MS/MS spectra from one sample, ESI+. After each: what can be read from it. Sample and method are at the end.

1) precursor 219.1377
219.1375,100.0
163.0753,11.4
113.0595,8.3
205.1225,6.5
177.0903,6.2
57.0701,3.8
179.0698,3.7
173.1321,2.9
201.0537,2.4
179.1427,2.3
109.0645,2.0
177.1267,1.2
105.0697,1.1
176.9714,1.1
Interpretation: Composition C14H19O2+; not identified further. RT 5.2 min.

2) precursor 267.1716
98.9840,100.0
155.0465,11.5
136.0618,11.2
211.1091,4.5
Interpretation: Ion C12H28O4P+, likely [M+H]+ of C12H27O4P; structure open. RT 6.4 min.
Possible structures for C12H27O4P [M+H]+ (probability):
Tributyl phosphate, CCCCOP(=O)(OCCCC)OCCCC (30%)
Triisobutyl phosphate, CC(C)COP(=O)(OCC(C)C)OCC(C)C (5%)
other (65%)

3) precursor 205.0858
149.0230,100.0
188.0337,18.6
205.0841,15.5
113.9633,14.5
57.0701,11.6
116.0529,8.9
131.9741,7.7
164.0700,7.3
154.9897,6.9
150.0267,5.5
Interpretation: Composition C12H13O3+; not identified further. RT 6.9 min.

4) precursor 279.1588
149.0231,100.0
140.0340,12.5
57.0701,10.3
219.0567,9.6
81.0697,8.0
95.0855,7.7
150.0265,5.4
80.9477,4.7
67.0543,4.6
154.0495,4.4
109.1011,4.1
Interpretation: Formula C16H22O4, ion [M+H]+. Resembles Dibutyl phthalate (C(CCC)OC(=O)c1ccccc1C(=O)OCCCC) but not peak for peak; possibly an isomer. Class: Benzenoids > Benzene and substituted derivatives. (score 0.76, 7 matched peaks). RT 7.0 min.

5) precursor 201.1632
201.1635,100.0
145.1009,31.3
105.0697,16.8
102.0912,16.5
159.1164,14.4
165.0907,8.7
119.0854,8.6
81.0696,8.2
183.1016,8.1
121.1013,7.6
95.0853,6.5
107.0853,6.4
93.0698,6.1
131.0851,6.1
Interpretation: Composition C15H21+; not identified further. RT 7.2 min.

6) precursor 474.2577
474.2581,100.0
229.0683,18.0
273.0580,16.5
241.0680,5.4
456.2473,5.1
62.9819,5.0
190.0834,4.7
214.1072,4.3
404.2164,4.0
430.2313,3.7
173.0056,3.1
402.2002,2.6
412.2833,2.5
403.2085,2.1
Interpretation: Unknown. RT 7.8 min.

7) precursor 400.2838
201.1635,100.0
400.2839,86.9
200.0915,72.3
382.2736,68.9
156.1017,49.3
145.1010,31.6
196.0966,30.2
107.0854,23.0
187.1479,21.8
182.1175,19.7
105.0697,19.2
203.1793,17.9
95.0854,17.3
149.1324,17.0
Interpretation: Ion C25H38NO3+, likely [M+H]+ of C25H37NO3; structure open. RT 8.4 min.
Possible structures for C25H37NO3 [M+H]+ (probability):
CC=C(C)C1C(C)=CC2CCCC(C)C2C1C(=O)C1=C(O)C(C(C)C)N(C)C1=O (30%)
CC=C(C)C1C(C)=CC2CCCC(C)C2C1C(O)=C1C(=O)NC(C(C)CC)C1=O (in silico) (4%)
other (66%)

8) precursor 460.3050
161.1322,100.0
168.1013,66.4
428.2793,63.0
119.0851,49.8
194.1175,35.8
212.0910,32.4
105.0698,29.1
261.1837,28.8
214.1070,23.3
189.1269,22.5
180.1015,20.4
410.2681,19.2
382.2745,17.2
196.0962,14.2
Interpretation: Composition C27H42NO5+; not identified further. RT 8.6 min.

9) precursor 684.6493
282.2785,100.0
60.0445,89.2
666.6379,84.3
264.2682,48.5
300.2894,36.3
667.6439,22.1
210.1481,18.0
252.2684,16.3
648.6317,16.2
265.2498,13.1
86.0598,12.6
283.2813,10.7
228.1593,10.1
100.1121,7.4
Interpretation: Composition C42H86NO5+; not identified further. Class: Sphingolipids. RT 8.8 min.

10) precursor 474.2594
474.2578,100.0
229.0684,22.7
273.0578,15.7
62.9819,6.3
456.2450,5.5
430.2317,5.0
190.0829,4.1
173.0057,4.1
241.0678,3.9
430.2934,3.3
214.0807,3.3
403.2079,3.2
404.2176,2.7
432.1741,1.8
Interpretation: No annotation. RT 9.2 min.

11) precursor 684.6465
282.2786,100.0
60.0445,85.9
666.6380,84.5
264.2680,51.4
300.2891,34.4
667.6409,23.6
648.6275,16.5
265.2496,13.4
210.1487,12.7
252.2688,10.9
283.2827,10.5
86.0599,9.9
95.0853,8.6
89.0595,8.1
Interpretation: Composition C42H86NO5+; not identified further. Class: Sphingolipids. RT 9.4 min.

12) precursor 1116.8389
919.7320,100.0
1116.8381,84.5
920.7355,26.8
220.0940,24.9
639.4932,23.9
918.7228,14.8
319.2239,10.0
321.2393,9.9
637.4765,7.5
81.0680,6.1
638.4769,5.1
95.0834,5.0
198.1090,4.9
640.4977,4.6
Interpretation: Not annotated. RT 9.4 min.

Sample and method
Instrument: Q Exactive
Sample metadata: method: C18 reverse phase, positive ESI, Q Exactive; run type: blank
Project: Chemical and Genetic Fungal Diversity
